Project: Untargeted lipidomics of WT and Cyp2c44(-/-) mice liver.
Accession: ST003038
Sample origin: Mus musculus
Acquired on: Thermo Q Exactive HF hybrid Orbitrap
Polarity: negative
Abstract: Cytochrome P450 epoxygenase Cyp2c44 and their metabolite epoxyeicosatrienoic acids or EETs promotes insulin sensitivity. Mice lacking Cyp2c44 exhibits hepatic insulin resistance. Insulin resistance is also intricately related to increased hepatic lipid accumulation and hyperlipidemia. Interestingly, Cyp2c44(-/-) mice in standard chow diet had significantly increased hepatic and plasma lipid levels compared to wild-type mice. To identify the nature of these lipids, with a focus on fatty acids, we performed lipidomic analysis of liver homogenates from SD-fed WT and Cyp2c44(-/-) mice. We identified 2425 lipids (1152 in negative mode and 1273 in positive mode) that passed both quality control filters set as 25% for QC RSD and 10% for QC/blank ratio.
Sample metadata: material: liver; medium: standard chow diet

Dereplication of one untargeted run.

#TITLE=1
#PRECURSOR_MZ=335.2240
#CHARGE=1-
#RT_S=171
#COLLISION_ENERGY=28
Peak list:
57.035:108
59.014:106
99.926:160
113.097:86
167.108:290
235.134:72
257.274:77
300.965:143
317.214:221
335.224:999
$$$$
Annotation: Composition C20H31O4-; not identified further. Confidence 0.98.
Peak assignments: 57.035 = C3H5O- | 59.014 = C2H3O2- | 113.097 = C7H13O- | 167.108 = C10H15O2- | 235.134 = C14H19O3- | 317.214 = C20H29O3- | 335.224 = precursor

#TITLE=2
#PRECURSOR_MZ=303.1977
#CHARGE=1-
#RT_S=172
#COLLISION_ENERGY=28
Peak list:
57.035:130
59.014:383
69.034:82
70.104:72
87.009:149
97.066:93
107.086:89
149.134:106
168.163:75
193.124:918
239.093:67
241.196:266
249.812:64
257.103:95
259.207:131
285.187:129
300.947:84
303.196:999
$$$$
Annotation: Tentative composition C19H27O3-. Confidence 0.73.
Peak assignments: 57.035 = C3H5O- | 59.014 = C2H3O2- | 69.034 = C4H5O- | 87.009 = C3H3O3- | 97.066 = C6H9O- | 107.086 = C8H11- | 149.134 = C11H17- | 193.124 = C12H17O2- | 241.196 = C18H25- | 259.207 = C18H27O- | 285.187 = C19H25O2- | 303.196 = precursor

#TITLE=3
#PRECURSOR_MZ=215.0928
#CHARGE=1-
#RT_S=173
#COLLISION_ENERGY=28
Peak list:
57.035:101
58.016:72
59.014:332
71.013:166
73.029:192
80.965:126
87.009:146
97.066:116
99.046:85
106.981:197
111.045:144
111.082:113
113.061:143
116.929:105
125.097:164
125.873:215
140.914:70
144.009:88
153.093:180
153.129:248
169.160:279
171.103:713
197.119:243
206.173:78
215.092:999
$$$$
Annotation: Composition C10H15O5-; not identified further. Confidence 1.00.
Peak assignments: 57.035 = C3H5O- | 59.014 = C2H3O2- | 71.013 = C3H3O2- | 73.029 = C3H5O2- | 87.009 = C3H3O3- | 97.066 = C6H9O- | 99.046 = C5H7O2- | 111.045 = C6H7O2- | 111.082 = C7H11O- | 113.061 = C6H9O2- | 125.097 = C8H13O- | 153.093 = C9H13O2- | 171.103 = C9H15O3- | 215.092 = precursor

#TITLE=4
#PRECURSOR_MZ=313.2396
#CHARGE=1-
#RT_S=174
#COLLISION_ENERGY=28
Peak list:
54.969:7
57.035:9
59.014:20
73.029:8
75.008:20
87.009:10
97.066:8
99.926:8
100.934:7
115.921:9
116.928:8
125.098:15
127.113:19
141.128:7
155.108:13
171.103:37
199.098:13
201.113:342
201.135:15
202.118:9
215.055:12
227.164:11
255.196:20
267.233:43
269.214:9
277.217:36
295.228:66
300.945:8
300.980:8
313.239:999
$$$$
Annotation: Tentative composition C18H33O4-. Confidence 0.80.
Peak assignments: 59.014 = C2H3O2- | 75.008 = C2H3O3- | 125.098 = C8H13O- | 127.113 = C8H15O- | 171.103 = C9H15O3- | 201.113 = C10H17O4- | 255.196 = C15H27O3- | 267.233 = C17H31O2- | 277.217 = C18H29O2- | 295.228 = C18H31O3- | 313.239 = precursor

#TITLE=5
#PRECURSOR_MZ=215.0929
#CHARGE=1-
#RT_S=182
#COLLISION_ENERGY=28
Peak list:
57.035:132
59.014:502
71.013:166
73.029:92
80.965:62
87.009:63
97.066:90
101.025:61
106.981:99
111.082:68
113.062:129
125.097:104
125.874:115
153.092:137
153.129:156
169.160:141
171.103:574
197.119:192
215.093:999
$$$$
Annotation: Composition C10H15O5-; not identified further. Confidence 1.00.
Peak assignments: 57.035 = C3H5O- | 59.014 = C2H3O2- | 71.013 = C3H3O2- | 73.029 = C3H5O2- | 87.009 = C3H3O3- | 97.066 = C6H9O- | 101.025 = C4H5O3- | 111.082 = C7H11O- | 113.062 = C6H9O2- | 125.097 = C8H13O- | 153.092 = C9H13O2- | 171.103 = C9H15O3- | 215.093 = precursor

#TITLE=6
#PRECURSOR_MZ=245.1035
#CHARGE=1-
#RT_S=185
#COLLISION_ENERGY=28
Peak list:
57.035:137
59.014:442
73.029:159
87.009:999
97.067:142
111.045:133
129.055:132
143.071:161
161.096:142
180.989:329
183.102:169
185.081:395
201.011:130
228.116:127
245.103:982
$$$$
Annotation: Composition C11H17O6-; not identified further. Confidence 1.00.
Peak assignments: 57.035 = C3H5O- | 59.014 = C2H3O2- | 73.029 = C3H5O2- | 87.009 = C3H3O3- | 97.067 = C6H9O- | 111.045 = C6H7O2- | 129.055 = C6H9O3- | 143.071 = C7H11O3- | 183.102 = C10H15O3- | 245.103 = precursor

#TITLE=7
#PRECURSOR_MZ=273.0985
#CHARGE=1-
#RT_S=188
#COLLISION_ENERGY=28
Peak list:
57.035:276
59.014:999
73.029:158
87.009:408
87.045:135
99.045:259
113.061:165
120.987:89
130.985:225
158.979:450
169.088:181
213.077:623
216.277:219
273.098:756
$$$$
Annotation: Composition C12H17O7-; not identified further. Confidence 0.92.
Peak assignments: 57.035 = C3H5O- | 59.014 = C2H3O2- | 73.029 = C3H5O2- | 87.009 = C3H3O3- | 87.045 = C4H7O2- | 99.045 = C5H7O2- | 113.061 = C6H9O2- | 169.088 = C9H13O3- | 213.077 = C10H13O5- | 273.098 = precursor

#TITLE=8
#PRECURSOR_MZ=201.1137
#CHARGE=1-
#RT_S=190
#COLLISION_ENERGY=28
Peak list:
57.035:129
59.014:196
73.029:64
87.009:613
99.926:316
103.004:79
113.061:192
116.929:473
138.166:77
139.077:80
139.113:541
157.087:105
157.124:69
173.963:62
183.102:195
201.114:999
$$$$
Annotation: Composition C10H17O4-; not identified further. Confidence 1.00.
Peak assignments: 57.035 = C3H5O- | 59.014 = C2H3O2- | 73.029 = C3H5O2- | 87.009 = C3H3O3- | 103.004 = C3H3O4- | 113.061 = C6H9O2- | 139.077 = C8H11O2- | 139.113 = C9H15O- | 157.087 = C8H13O3- | 157.124 = C9H17O2- | 183.102 = C10H15O3- | 201.114 = precursor

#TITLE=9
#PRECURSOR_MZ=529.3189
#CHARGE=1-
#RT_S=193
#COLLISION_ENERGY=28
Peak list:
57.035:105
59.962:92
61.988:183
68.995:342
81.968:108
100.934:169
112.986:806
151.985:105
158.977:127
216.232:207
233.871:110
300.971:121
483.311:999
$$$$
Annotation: No confident match or formula.

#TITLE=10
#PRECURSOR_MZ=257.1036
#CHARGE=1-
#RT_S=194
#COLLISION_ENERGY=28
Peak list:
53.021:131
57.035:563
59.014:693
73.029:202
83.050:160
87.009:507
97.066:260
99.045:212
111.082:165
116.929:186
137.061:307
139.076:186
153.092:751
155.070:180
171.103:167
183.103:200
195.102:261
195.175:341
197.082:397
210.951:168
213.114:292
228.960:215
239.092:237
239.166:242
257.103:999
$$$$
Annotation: Composition C12H17O6-; not identified further. Confidence 0.99.
Peak assignments: 57.035 = C3H5O- | 59.014 = C2H3O2- | 73.029 = C3H5O2- | 83.050 = C5H7O- | 87.009 = C3H3O3- | 97.066 = C6H9O- | 99.045 = C5H7O2- | 111.082 = C7H11O- | 137.061 = C8H9O2- | 139.076 = C8H11O2- | 153.092 = C9H13O2- | 171.103 = C9H15O3- | 183.103 = C10H15O3- | 197.082 = C10H13O4- | 213.114 = C11H17O4- | 257.103 = precursor

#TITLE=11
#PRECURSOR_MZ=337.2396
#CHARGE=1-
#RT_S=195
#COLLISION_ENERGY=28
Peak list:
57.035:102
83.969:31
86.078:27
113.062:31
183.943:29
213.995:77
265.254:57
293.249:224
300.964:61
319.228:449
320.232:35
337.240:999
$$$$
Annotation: C20H33O4-; most likely C20H34O4 as [M-H]-. No structure assigned. Confidence 0.96.
Peak assignments: 57.035 = C3H5O- | 265.254 = C18H33O- | 293.249 = C19H33O2- | 319.228 = C20H31O3- | 337.240 = precursor

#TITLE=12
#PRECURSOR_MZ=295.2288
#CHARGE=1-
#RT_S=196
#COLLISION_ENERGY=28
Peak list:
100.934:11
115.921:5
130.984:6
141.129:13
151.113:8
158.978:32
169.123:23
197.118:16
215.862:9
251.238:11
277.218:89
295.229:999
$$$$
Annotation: Composition C18H31O3-; not identified further. Likely class: Fatty Acyls. Confidence 1.00.
Peak assignments: 141.129 = C9H17O- | 151.113 = C10H15O- | 169.123 = C10H17O2- | 197.118 = C11H17O3- | 251.238 = C17H31O- | 277.218 = C18H29O2- | 295.229 = precursor

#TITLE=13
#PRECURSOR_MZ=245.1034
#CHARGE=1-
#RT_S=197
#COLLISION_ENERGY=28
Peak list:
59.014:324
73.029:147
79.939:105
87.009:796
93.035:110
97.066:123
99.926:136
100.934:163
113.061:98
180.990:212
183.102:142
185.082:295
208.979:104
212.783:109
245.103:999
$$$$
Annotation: Composition C11H17O6-; not identified further. Confidence 1.00.
Peak assignments: 59.014 = C2H3O2- | 73.029 = C3H5O2- | 87.009 = C3H3O3- | 93.035 = C6H5O- | 97.066 = C6H9O- | 113.061 = C6H9O2- | 185.082 = C9H13O4- | 245.103 = precursor

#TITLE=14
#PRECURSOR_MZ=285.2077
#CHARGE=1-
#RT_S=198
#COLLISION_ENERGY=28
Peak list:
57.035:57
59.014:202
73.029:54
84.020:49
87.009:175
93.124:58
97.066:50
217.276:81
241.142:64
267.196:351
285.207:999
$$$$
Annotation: Composition C16H29O4-; not identified further. Confidence 1.00.
Peak assignments: 57.035 = C3H5O- | 59.014 = C2H3O2- | 87.009 = C3H3O3- | 97.066 = C6H9O- | 267.196 = C16H27O3- | 285.207 = precursor

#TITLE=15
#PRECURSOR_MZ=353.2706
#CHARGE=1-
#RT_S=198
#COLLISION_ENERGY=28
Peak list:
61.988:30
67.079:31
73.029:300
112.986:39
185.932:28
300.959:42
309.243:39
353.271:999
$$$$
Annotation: Composition C21H37O4-; not identified further. Confidence 0.93.
Peak assignments: 73.029 = C3H5O2- | 309.243 = C19H33O3- | 353.271 = precursor

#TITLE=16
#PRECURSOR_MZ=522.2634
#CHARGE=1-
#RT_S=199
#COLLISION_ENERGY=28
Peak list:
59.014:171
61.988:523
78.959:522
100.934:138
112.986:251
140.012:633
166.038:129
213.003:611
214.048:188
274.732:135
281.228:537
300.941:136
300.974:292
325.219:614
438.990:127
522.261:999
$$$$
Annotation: Composition C27H41NO7P-; not identified further. Likely class: Glycerophospholipids. Confidence 0.97.
Peak assignments: 59.014 = C2H3O2- | 78.959 = O3P- | 140.012 = C2H7NO4P- | 281.228 = C21H29- | 522.261 = precursor

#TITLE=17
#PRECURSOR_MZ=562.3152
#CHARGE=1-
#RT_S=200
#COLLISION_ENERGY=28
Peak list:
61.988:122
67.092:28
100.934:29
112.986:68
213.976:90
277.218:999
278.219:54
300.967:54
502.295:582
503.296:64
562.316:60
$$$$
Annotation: LPC 18:3, C26H48NO7P, [M+HCOO]-; lysophosphatidylcholine by its class-specific fragments. The chain is known only by its carbons and double bonds.
Peak assignments: 213.976 = C3H5NO8P- | 277.218 = C18H29O2- | 502.295 = C25H45NO7P- | 562.316 = precursor

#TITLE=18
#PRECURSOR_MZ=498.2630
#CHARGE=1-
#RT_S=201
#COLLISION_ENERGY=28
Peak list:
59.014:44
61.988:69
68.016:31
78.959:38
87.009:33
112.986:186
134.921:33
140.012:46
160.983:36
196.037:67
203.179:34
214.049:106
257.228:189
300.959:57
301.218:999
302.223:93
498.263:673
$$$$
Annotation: Level 3: LPE 20:5 | C25H42NO7P | [M-H]-. Double-bond position and branching are not determined.
Peak assignments: 59.014 = C2H3O2- | 140.012 = C2H7NO4P- | 196.037 = C5H11NO5P- | 214.049 = C5H13NO6P- | 257.228 = C19H29- | 301.218 = C20H29O2- | 498.263 = precursor
